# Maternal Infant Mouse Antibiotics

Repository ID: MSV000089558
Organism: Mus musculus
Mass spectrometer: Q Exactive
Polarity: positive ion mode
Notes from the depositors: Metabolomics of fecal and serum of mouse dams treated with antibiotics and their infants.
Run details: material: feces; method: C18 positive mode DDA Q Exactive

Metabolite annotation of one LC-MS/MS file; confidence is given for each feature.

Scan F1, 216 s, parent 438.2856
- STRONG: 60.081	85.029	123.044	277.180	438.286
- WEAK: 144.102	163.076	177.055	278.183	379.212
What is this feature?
Lipid: CAR 17:4;O2 (C24H39NO6, [M+H]+). The places of the oxygens and of any double bond are not determined.
Peak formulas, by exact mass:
  m/z 60.081 C3H10N+
  m/z 85.029 C4H5O2+
  m/z 123.044 C7H7O2+
  m/z 144.102 C7H14NO2+
  m/z 163.076 C10H11O2+
  m/z 177.055 C10H9O3+
  m/z 277.180 C17H25O3+
  m/z 379.212 C21H31O6+ (loss of C3H9N)
  m/z 438.286 C24H40NO6+ (precursor)

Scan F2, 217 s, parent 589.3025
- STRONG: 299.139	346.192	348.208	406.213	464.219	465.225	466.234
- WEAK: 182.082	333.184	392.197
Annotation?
Likely formula C33H40N4O6 ([M+H]+, ion C33H41N4O6+). Likely class: Tetrapyrroles and derivatives.
Peak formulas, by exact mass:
  m/z 182.082 C9H12NO3+
  m/z 299.139 C17H19N2O3+
  m/z 333.184 C21H23N3O+•
  m/z 346.192 C22H24N3O+
  m/z 348.208 C22H26N3O+
  m/z 392.197 C23H26N3O3+
  m/z 406.213 C24H28N3O3+
  m/z 464.219 C26H30N3O5+
  m/z 465.225 C26H31N3O5+•
  m/z 466.234 C26H32N3O5+

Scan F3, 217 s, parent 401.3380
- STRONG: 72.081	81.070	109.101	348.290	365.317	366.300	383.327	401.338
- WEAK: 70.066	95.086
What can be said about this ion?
Likely formula C22H44N2O4 ([M+H]+, ion C22H45N2O4+).
Peak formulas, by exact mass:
  m/z 70.066 C4H8N+
  m/z 72.081 C4H10N+
  m/z 81.070 C6H9+
  m/z 95.086 C7H11+
  m/z 109.101 C8H13+
  m/z 348.290 C22H38NO2+ (loss of 2 H2O + NH3)
  m/z 365.317 C22H41N2O2+ (loss of 2 H2O)
  m/z 366.300 C22H40NO3+ (loss of H2O + NH3)
  m/z 383.327 C22H43N2O3+ (loss of H2O)
  m/z 401.338 C22H45N2O4+ (precursor)

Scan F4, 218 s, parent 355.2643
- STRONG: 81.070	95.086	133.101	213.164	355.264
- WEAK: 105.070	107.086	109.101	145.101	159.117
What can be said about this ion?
Ion formula C24H35O2+; adduct and structure open. Likely class: Steroids and steroid derivatives. May be an in-source fragment.
Peak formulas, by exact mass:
  m/z 81.070 C6H9+
  m/z 95.086 C7H11+
  m/z 105.070 C8H9+
  m/z 107.086 C8H11+
  m/z 109.101 C8H13+
  m/z 133.101 C10H13+
  m/z 145.101 C11H13+
  m/z 159.117 C12H15+
  m/z 213.164 C16H21+
  m/z 355.264 C24H35O2+ (precursor)

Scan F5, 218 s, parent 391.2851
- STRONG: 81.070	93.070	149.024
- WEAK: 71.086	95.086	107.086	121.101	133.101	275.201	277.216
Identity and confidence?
Ion formula C24H39O4+; adduct and structure open.
Peak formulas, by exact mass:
  m/z 71.086 C5H11+
  m/z 81.070 C6H9+
  m/z 93.070 C7H9+
  m/z 95.086 C7H11+
  m/z 107.086 C8H11+
  m/z 133.101 C10H13+
  m/z 149.024 C8H5O3+
  m/z 275.201 C18H27O2+
  m/z 277.216 C18H29O2+

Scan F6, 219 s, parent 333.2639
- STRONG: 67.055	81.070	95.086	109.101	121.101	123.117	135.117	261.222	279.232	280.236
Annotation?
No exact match. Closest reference: 13,14-dihydro Prostaglandin F1-alpha, CCCCCC(O)CCC1C(O)CC(O)C1CCCCCCC(=O)O ([M+H]+ 359.2792), shifted by -26.0157 (-C2H2). Formula C18H36O5, [M+H]+. Probably C2H2 fewer; the site is not known. The link is tentative.
Peak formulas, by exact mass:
  m/z 67.055 C5H7+
  m/z 81.070 C6H9+
  m/z 95.086 C7H11+
  m/z 109.101 C8H13+
  m/z 123.117 C9H15+
  m/z 135.117 C10H15+
  m/z 261.222 C18H29O+ (loss of H8O4)
  m/z 279.232 C18H31O2+ (loss of 3 H2O)

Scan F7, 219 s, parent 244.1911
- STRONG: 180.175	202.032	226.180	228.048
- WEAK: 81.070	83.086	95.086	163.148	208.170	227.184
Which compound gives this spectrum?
Likely formula C13H25NO3 ([M+H]+, ion C13H26NO3+). Likely class: Fatty Acyls.
Chance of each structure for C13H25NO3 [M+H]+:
  13-amino-13-oxotridecanoic acid, NC(=O)CCCCCCCCCCCC(=O)O (in silico), p=21%
  none of these, p=79%
Peak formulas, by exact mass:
  m/z 81.070 C6H9+
  m/z 83.086 C6H11+
  m/z 95.086 C7H11+
  m/z 163.148 C12H19+ (loss of CH7NO3)
  m/z 180.175 C12H22N+ (loss of CH2O2 + H2O)
  m/z 208.170 C13H22NO+ (loss of 2 H2O)
  m/z 226.180 C13H24NO2+ (loss of H2O)

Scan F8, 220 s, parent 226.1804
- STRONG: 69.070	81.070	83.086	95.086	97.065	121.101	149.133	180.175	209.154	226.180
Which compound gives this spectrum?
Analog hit: FA 13:1;O2 | [M+H-H2O]+ | delta -0.9840 | +HN -O. Ion formula C13H24NO2+. Treat the relationship as a lead only. Co-elutes with F7, which gives this ion as a fragment: possibly formed in the source.
Peak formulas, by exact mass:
  m/z 69.070 C5H9+
  m/z 81.070 C6H9+
  m/z 83.086 C6H11+
  m/z 95.086 C7H11+
  m/z 97.065 C6H9O+
  m/z 180.175 C12H22N+ (loss of CH2O2)
  m/z 226.180 C13H24NO2+ (precursor)

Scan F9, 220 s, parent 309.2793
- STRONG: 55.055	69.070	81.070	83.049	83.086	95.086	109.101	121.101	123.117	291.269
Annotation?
Ion formula C20H37O2+; adduct and structure open.
Peak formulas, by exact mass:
  m/z 55.055 C4H7+
  m/z 69.070 C5H9+
  m/z 81.070 C6H9+
  m/z 83.049 C5H7O+
  m/z 83.086 C6H11+
  m/z 95.086 C7H11+
  m/z 109.101 C8H13+
  m/z 123.117 C9H15+
  m/z 291.269 C20H35O+ (loss of H2O)

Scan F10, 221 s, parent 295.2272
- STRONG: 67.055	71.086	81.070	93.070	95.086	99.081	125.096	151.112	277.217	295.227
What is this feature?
Ion formula C18H31O3+; adduct and structure open.
Peak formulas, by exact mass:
  m/z 67.055 C5H7+
  m/z 71.086 C5H11+
  m/z 81.070 C6H9+
  m/z 93.070 C7H9+
  m/z 95.086 C7H11+
  m/z 99.081 C6H11O+
  m/z 125.096 C8H13O+
  m/z 151.112 C10H15O+
  m/z 277.217 C18H29O2+ (loss of H2O)
  m/z 295.227 C18H31O3+ (precursor)

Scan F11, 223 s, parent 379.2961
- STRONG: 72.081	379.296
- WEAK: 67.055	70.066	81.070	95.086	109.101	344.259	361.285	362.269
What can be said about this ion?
Likely formula C22H38N2O3 ([M+H]+, ion C22H39N2O3+).
Peak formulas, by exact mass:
  m/z 67.055 C5H7+
  m/z 70.066 C4H8N+
  m/z 72.081 C4H10N+
  m/z 81.070 C6H9+
  m/z 95.086 C7H11+
  m/z 109.101 C8H13+
  m/z 344.259 C22H34NO2+ (loss of H2O + NH3)
  m/z 361.285 C22H37N2O2+ (loss of H2O)
  m/z 362.269 C22H36NO3+ (loss of NH3)
  m/z 379.296 C22H39N2O3+ (precursor)

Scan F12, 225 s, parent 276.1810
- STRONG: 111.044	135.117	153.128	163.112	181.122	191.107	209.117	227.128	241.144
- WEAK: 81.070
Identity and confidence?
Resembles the [M+NH4]+ spectrum of 4-Oxododecanedioic acid (O=C(O)CCCCCCCC(=O)CCC(=O)O, m/z 262.1649); the precursor differs by +CH2. That gives C13H22O5 ([M+NH4]+). The scaffold is a hypothesis.
Peak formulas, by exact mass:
  m/z 111.044 C6H7O2+
  m/z 135.117 C10H15+
  m/z 153.128 C10H17O+
  m/z 163.112 C11H15O+
  m/z 181.122 C11H17O2+ (loss of C2H9NO3)
  m/z 191.107 C12H15O2+ (loss of CH11NO3)
  m/z 209.117 C12H17O3+ (loss of CH9NO2)
  m/z 227.128 C12H19O4+ (loss of CH7NO)
  m/z 241.144 C13H21O4+ (loss of H2O + NH3)
